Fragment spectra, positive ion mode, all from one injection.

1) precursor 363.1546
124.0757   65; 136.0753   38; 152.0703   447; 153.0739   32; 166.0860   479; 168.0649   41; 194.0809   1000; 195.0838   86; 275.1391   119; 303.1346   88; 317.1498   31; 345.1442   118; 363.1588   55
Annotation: Ion formula probably C18H23N2O6+. Retention 173 s.
Peak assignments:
  124.0757: C7H10NO+
  152.0703: C8H10NO2+
  166.0860: C9H12NO2+ (loss of C9H11NO4)
  168.0649: C8H10NO3+ (loss of C10H13NO3)
  194.0809: C10H12NO3+ (loss of C8H11NO3)
  275.1391: C15H19N2O3+ (loss of C3H4O3)
  345.1442: C18H21N2O5+ (loss of H2O)
  363.1588: precursor

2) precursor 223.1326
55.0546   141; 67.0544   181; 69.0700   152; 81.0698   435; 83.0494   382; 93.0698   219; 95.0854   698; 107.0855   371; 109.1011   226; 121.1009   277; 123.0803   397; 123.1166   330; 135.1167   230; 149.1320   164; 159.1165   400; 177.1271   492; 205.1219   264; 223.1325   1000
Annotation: Ion C13H19O3+, likely [M+H]+ of C13H18O3; structure open. Retention 184 s.
Peak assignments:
  55.0546: C4H7+ (loss of C9H12O3)
  67.0544: C5H7+ (loss of C8H12O3)
  69.0700: C5H9+ (loss of C8H10O3)
  81.0698: C6H9+ (loss of C7H10O3)
  83.0494: C5H7O+ (loss of C8H12O2)
  93.0698: C7H9+ (loss of C6H10O3)
  95.0854: C7H11+ (loss of C6H8O3)
  107.0855: C8H11+ (loss of C5H8O3)
  109.1011: C8H13+ (loss of C5H6O3)
  121.1009: C9H13+ (loss of C4H6O3)
  123.0803: C8H11O+ (loss of C5H8O2)
  123.1166: C9H15+ (loss of C4H4O3)
  135.1167: C10H15+ (loss of C3H4O3)
  149.1320: C11H17+ (loss of C2H2O3)
  159.1165: C12H15+ (loss of CH2O2 + H2O)
  177.1271: C12H17O+ (loss of CH2O2)
  205.1219: C13H17O2+ (loss of H2O)
  223.1325: precursor

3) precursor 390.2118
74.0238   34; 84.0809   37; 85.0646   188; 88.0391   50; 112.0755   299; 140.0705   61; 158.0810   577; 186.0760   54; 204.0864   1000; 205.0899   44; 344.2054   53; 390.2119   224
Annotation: Composition C18H32NO8+; not identified further. Class: Carboxylic acids and derivatives. Retention 152 s.
Peak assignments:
  85.0646: C5H9O+
  88.0391: C3H6NO2+
  112.0755: C6H10NO+
  140.0705: C7H10NO2+
  158.0810: C7H12NO3+
  186.0760: C8H12NO4+
  204.0864: C8H14NO5+ (loss of C10H18O3)
  344.2054: C17H30NO6+ (loss of CH2O2)
  390.2119: precursor

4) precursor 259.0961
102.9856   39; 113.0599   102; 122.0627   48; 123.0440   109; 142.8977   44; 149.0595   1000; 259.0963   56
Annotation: Ion C15H15O4+, likely [M+H]+ of C15H14O4; structure open. Retention 85 s.
Ranked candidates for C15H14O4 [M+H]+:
  Demethylvestitol, Oc1ccc(C2COc3cc(O)ccc3C2)c(O)c1 0.26
  3-(7-hydroxy-3,4-dihydro-2H-chromen-2-yl)benzene-1,2-diol, Oc1ccc2c(c1)OC(c1cccc(O)c1O)CC2 0.07
  4-(6-hydroxy-3,4-dihydro-2H-chromen-2-yl)benzene-1,2-diol, Oc1ccc2c(c1)CCC(c1ccc(O)c(O)c1)O2 0.06
  3'-Hydroxyequol, Oc1ccc2c(c1)OCC(c1ccc(O)c(O)c1)C2 0.05
  something else 0.56
Peak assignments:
  113.0599: C6H9O2+ (loss of C9H6O2)
  123.0440: C7H7O2+ (loss of C8H8O2)
  149.0595: C9H9O2+ (loss of C6H6O2)
  259.0963: precursor

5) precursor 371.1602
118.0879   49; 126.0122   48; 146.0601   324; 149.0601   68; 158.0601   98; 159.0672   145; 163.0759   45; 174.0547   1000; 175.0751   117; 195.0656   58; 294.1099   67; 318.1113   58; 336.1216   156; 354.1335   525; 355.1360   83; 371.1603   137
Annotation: Composition C20H23N2O5+; not identified further. Retention 167 s.
Peak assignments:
  146.0601: C9H8NO+
  149.0601: C9H9O2+
  158.0601: C10H8NO+
  159.0672: C10H9NO+•
  163.0759: C10H11O2+
  174.0547: C10H8NO2+ (loss of C10H15NO3)
  175.0751: C11H11O2+ (loss of C9H12N2O3)
  195.0656: C10H11O4+ (loss of C10H12N2O)
  318.1113: C20H16NO3+ (loss of 2 H2O + NH3)
  354.1335: C20H20NO5+ (loss of NH3)
  371.1603: precursor

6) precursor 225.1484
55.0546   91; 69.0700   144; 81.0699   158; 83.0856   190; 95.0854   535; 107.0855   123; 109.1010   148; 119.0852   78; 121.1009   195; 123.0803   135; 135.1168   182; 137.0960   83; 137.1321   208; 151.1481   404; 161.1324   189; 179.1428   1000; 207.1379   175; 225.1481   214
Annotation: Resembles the [M+H-2H2O]+ spectrum of bempedoic acid (CC(C)(CCCCCC(O)CCCCCC(C)(C)C(=O)O)C(=O)O, m/z 309.2424); the precursor differs by -C6H12. (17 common, 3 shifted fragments) That gives C13H21O3+. The scaffold is a hypothesis. Retention 162 s.
Peak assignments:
  55.0546: C4H7+ (loss of C9H14O3)
  69.0700: C5H9+ (loss of C8H12O3)
  81.0699: C6H9+ (loss of C7H12O3)
  83.0856: C6H11+ (loss of C7H10O3)
  95.0854: C7H11+ (loss of C6H10O3)
  107.0855: C8H11+ (loss of C5H10O3)
  109.1010: C8H13+ (loss of C5H8O3)
  119.0852: C9H11+ (loss of C4H10O3)
  121.1009: C9H13+ (loss of C4H8O3)
  135.1168: C10H15+ (loss of C3H6O3)
  137.1321: C10H17+ (loss of C3H4O3)
  151.1481: C11H19+ (loss of C2H2O3)
  161.1324: C12H17+ (loss of CH2O2 + H2O)
  179.1428: C12H19O+ (loss of CH2O2)
  207.1379: C13H19O2+ (loss of H2O)
  225.1481: precursor

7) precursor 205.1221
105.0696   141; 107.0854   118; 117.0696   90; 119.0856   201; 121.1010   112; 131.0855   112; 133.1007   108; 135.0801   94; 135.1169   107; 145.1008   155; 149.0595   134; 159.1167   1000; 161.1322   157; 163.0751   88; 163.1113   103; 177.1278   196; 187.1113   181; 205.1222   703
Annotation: Composition C13H17O2+; not identified further. Retention 174 s.
Peak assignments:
  105.0696: C8H9+ (loss of C5H8O2)
  107.0854: C8H11+ (loss of C5H6O2)
  117.0696: C9H9+ (loss of C4H8O2)
  119.0856: C9H11+ (loss of C4H6O2)
  121.1010: C9H13+ (loss of C4H4O2)
  131.0855: C10H11+ (loss of C3H6O2)
  133.1007: C10H13+ (loss of C3H4O2)
  135.0801: C9H11O+ (loss of C4H6O)
  135.1169: C10H15+ (loss of C3H2O2)
  145.1008: C11H13+ (loss of C2H4O2)
  149.0595: C9H9O2+ (loss of C4H8)
  159.1167: C12H15+ (loss of CH2O2)
  161.1322: C12H17+ (loss of CO2)
  163.0751: C10H11O2+ (loss of C3H6)
  163.1113: C11H15O+ (loss of C2H2O)
  177.1278: C12H17O+ (loss of CO)
  187.1113: C13H15O+ (loss of H2O)
  205.1222: precursor

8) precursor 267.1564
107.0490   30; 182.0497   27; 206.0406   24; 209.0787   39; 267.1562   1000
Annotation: Ion C13H24NaO4+, likely [M+Na]+ of C13H24O4; structure open. This ion alone may not settle the call. Retention 177 s.
Peak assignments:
  107.0490: C7H7O+ (loss of C6H17NaO3)
  209.0787: C9H14NaO4+ (loss of C4H10)
  267.1562: precursor

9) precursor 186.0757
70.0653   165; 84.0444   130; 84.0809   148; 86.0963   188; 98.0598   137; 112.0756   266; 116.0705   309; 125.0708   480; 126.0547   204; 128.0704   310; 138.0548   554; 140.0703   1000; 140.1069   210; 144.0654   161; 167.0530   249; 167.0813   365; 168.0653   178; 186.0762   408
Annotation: Composition C8H12NO4+; not identified further. Retention 26 s.
Ranked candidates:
  N-acetylglucosamine, CC(=O)NC1C(O)OC(CO)C(O)C1O as [M+H-2H2O]+ 0.12
  CC(=O)NC1C2OCC(O2)C(O)C1O as [M+H-H2O]+ 0.06
  something else 0.82
Peak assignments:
  70.0653: C4H8N+ (loss of C4H4O4)
  84.0444: C4H6NO+ (loss of C4H6O3)
  84.0809: C5H10N+ (loss of C3H2O4)
  86.0963: C5H12N+ (loss of C3O4)
  98.0598: C5H8NO+ (loss of C3H4O3)
  112.0756: C6H10NO+ (loss of C2H2O3)
  116.0705: C5H10NO2+ (loss of C3H2O2)
  126.0547: C6H8NO2+ (loss of C2H4O2)
  128.0704: C6H10NO2+ (loss of C2H2O2)
  138.0548: C7H8NO2+ (loss of CH4O2)
  140.0703: C7H10NO2+ (loss of CH2O2)
  144.0654: C6H10NO3+ (loss of C2H2O)
  168.0653: C8H10NO3+ (loss of H2O)
  186.0762: precursor

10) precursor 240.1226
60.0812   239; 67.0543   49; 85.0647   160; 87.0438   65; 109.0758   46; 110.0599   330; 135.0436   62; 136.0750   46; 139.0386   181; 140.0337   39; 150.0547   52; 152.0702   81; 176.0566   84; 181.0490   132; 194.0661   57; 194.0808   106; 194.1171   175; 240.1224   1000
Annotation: Ion C12H18NO4+, likely [M+H]+ of C12H17NO4; structure open. Retention 24 s.
Ranked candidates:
  3-(3,4-dihydroxyphenyl)-2-(propylamino)propanoic acid, CCCNC(Cc1ccc(O)c(O)c1)C(=O)O as [M+H]+ 0.09
  [1-carboxy-2-(3,4-dihydroxyphenyl)ethyl]-trimethylazanium, C[N+](C)(C)C(Cc1ccc(O)c(O)c1)C(=O)O as [M+H]+ 0.07
  3-(3,4-dihydroxyphenyl)-2-(propan-2-ylamino)propanoic acid, CC(C)NC(Cc1ccc(O)c(O)c1)C(=O)O as [M+H]+ 0.05
  something else 0.79
Peak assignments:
  60.0812: C3H10N+ (loss of C9H8O4)
  67.0543: C5H7+ (loss of C7H11NO4)
  85.0647: C5H9O+ (loss of C7H9NO3)
  87.0438: C4H7O2+ (loss of C8H11NO2)
  110.0599: C6H8NO+ (loss of C6H10O3)
  135.0436: C8H7O2+ (loss of C4H11NO2)
  136.0750: C8H10NO+ (loss of C4H8O3)
  139.0386: C7H7O3+ (loss of C5H11NO)
  140.0337: C6H6NO3+ (loss of C6H12O)
  150.0547: C8H8NO2+ (loss of C4H10O2)
  152.0702: C8H10NO2+ (loss of C4H8O2)
  181.0490: C9H9O4+ (loss of C3H9N)
  194.0808: C10H12NO3+ (loss of C2H6O)
  194.1171: C11H16NO2+ (loss of CH2O2)
  240.1224: precursor

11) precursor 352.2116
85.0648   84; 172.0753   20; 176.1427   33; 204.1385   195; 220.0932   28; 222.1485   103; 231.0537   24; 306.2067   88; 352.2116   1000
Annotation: Ion C19H30NO5+, likely [M+H]+ of C19H29NO5; structure open. Retention 159 s.
Peak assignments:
  85.0648: C5H9O+
  172.0753: C11H10NO+ (loss of C8H20O4)
  176.1427: C12H18N+ (loss of C7H12O5)
  204.1385: C13H18NO+ (loss of C6H12O4)
  222.1485: C13H20NO2+ (loss of C6H10O3)
  306.2067: C18H28NO3+ (loss of CH2O2)
  352.2116: precursor

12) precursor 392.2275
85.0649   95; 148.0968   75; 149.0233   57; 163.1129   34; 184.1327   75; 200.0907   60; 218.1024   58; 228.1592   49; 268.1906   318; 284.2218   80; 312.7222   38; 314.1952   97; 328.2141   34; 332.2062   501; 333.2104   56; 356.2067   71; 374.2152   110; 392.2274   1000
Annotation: Ion C18H34NO8+, likely [M+H]+ of C18H33NO8; structure open. Retention 150 s.
Peak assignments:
  85.0649: C5H9O+
  148.0968: C6H14NO3+
  149.0233: C8H5O3+
  184.1327: C10H18NO2+
  200.0907: C9H14NO4+ (loss of C9H20O4)
  218.1024: C9H16NO5+ (loss of C9H18O3)
  228.1592: C12H22NO3+ (loss of C6H12O5)
  268.1906: C15H26NO3+ (loss of C3H8O5)
  284.2218: C16H30NO3+ (loss of C2H4O5)
  314.1952: C16H28NO5+ (loss of C2H6O3)
  332.2062: C16H30NO6+ (loss of C2H4O2)
  356.2067: C18H30NO6+ (loss of 2 H2O)
  392.2274: precursor

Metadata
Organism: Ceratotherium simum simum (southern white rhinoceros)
Mass spectrometer: Q Exactive
Study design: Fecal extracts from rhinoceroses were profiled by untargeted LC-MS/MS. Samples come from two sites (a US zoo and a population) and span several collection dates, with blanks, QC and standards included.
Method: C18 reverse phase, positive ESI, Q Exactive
Latitude and longitude as deposited: 32.88 N, 117.23 W
Setting: zoo
Sex: female
Health: healthy
Extract: methanol-water (1:1)
Material: feces
Dataset: SD Zoo - Rhino fecal samples 2019
